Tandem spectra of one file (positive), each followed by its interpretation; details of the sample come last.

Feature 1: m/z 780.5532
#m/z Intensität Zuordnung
146.9810 15.1
184.0741 100.0
185.0803 4.1
186.0777 3.4
264.2719 3.2
328.0622 3.1
337.1034 3.4
533.1401 4.1
575.5065 5.0
597.4810 13.0
598.4869 5.7
599.5035 6.1 C39H67O4+
721.4807 5.1 C41H70O8P+ (loss of C3H9N)
722.4697 3.2
722.5549 4.5
725.5546 3.1
780.5562 10.2 C44H79NO8P+ (precursor)
Call: Ion C44H79NO8P+, likely [M+H]+ of C44H78NO8P; structure open. Likely class: Glycerophospholipids. (p = 0.98). Eluted at 8.5 min.

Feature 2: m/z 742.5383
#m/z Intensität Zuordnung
95.0860 6.5 C7H11+
121.1007 3.0
123.1173 3.3
135.1166 3.4
137.1318 3.2
184.0747 13.4
263.2377 10.6 C18H31O+
265.2529 10.4 C18H33O+
306.2802 9.3 C20H36NO+
337.2755 5.1
339.2907 3.4
601.5201 100.0 C39H69O4+
602.5247 53.0 C35H73NO4P+
603.5329 61.1 C39H71O4+
604.5381 18.8
605.5450 5.2
Call: The ion is C41H77NO8P+. (p = 0.99). Eluted at 9.6 min.

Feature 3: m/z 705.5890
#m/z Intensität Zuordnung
184.0736 100.0
185.0778 5.3
223.0673 6.0
225.0568 5.4
285.0107 3.2
299.0624 10.7
300.0623 4.8
313.2720 4.5 C19H37O3+
339.2916 7.1
355.0717 12.6
356.0690 4.4
357.0715 6.5
359.0309 7.8
360.0362 3.4
361.0278 6.1
371.0966 3.5
563.5137 3.2
Call: Level 3: SM 34:0;O2 | C39H81N2O6P | [M+H]+. Sum composition; the individual chains are not resolved. Eluted at 9.6 min.

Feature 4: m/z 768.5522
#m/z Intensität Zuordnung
107.0863 12.4 C8H11+
121.1034 18.1
131.0838 7.2
136.1189 7.5
149.1389 8.1
163.1511 8.2
164.0068 28.5
184.0737 41.8
265.2524 11.8 C18H33O+
337.2769 7.9
338.8893 7.2
341.3074 23.0 C24H39N+•
601.5187 9.6 C39H69O4+
602.5157 11.6 C38H68NO4+
603.5311 11.4
623.4884 7.7
624.5157 9.0
625.5205 90.8 C41H69O4+
626.5225 34.0
627.5327 100.0 C41H71O4+
628.5392 40.2 C41H72O4+•
629.5519 47.2 C41H73O4+
630.5507 18.6
631.5657 7.6 C41H75O4+
722.4751 7.0
723.4915 15.7
724.5091 8.5
766.5399 22.2
Call: The ion is C43H79NO8P+. (p = 0.92). Eluted at 9.4 min.

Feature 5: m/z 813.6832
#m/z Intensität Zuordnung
133.9728 5.0
148.0222 8.1
183.9147 6.2
184.0732 100.0
185.0712 10.1 C11H9N2O+
185.1005 5.5
222.9310 5.2
233.0810 7.1
245.0314 5.2
361.0880 6.5
376.1917 5.6
410.8548 6.4
422.8679 6.1
505.9852 6.2
558.9482 4.8
565.0942 5.3
571.9890 5.0
576.5027 5.4
625.7037 5.4
682.0434 4.7
717.9543 5.2
742.9113 5.5
779.3678 6.2
787.2825 6.0
813.6860 10.3 C47H94N2O6P+ (precursor)
Call: Lipid: SM 42:2;O2 (C47H93N2O6P, [M+H]+). Eluted at 6.7 min.

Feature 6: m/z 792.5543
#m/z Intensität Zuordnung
91.0561 5.9
95.0915 4.9
105.0710 5.1
117.0644 4.6
120.9706 4.4
123.1180 6.4
131.0832 7.7
145.0967 7.5
147.0067 4.5
164.0070 5.4
171.1256 4.6
175.1551 5.6
184.0743 60.3
185.0806 5.5
185.1362 5.9
215.1783 6.1 C16H23+
264.2506 5.2
267.2706 8.0
341.3036 17.2 C21H41O3+
385.3408 4.4
603.5325 10.0 C39H71O4+
604.5317 17.0 C38H70NO4+
605.5411 17.8
606.5446 5.3
627.5467 7.1
651.5365 100.0 C43H71O4+
652.5405 58.5
653.5430 20.3
Call: The ion is C45H79NO8P+. (p = 1.00). Eluted at 9.7 min.

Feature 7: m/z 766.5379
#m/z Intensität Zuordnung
93.0688 5.4
95.0841 5.7
97.1058 3.8
120.0888 3.7
123.1171 4.3 C9H15+
133.0994 5.4
149.1360 4.3
164.0100 15.5 C4H7NO4P+
184.0728 34.5
189.1723 3.5
203.1784 12.7 C15H23+
247.2419 3.6
265.2485 5.7
269.2238 3.5
330.2781 5.8 C22H36NO+
339.2878 50.8 C21H39O3+
340.2950 7.1
341.3122 6.9
361.2728 5.0 C23H37O3+
603.5270 7.8
604.5422 3.5
625.5203 100.0 C41H69O4+
626.5233 53.8
627.5349 36.6 C41H71O4+
628.5280 10.1
724.5148 4.2
764.6302 5.4
766.5418 3.8 C43H77NO8P+ (precursor)
Call: The ion is C43H77NO8P+. (p = 0.96). Eluted at 8.5 min.

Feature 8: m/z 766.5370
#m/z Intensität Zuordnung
120.9659 31.2
121.0995 6.0
137.1316 5.3 C10H17+
164.0087 28.0
184.0735 54.0
185.0747 11.5
186.0850 5.8
203.1778 6.3
265.2505 11.1
330.2770 9.4
339.2905 20.3 C21H39O3+
340.2943 10.3
341.3045 21.2 C21H41O3+
393.3038 5.9
439.2216 9.4
601.5225 23.9
602.5255 20.5 C35H73NO4P+
603.5349 10.8 C39H71O4+
604.5308 6.6
623.4997 49.0 C34H72O7P+
624.5006 16.5
625.5178 100.0 C41H69O4+
626.5203 37.9
627.5376 18.5 C41H71O4+
628.5477 5.4
721.4757 17.9
723.4959 7.6 C41H72O8P+ (loss of C2H5N)
764.5245 39.9
Call: The ion is C43H77NO8P+. (p = 0.95). Eluted at 9.2 min.

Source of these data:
Mass spectrometer: maXis
Sample metadata: run type: blank; method: positive ESI, C18 RP-UPLC, maXis Impact, methanol blank
MassIVE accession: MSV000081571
